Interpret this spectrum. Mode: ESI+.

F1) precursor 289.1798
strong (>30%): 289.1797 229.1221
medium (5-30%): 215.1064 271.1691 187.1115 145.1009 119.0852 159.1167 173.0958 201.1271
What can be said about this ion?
Composition C18H25O3+; not identified further. RT 9.2 min.

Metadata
Instrument: Orbitrap Fusion Lumos
Sample: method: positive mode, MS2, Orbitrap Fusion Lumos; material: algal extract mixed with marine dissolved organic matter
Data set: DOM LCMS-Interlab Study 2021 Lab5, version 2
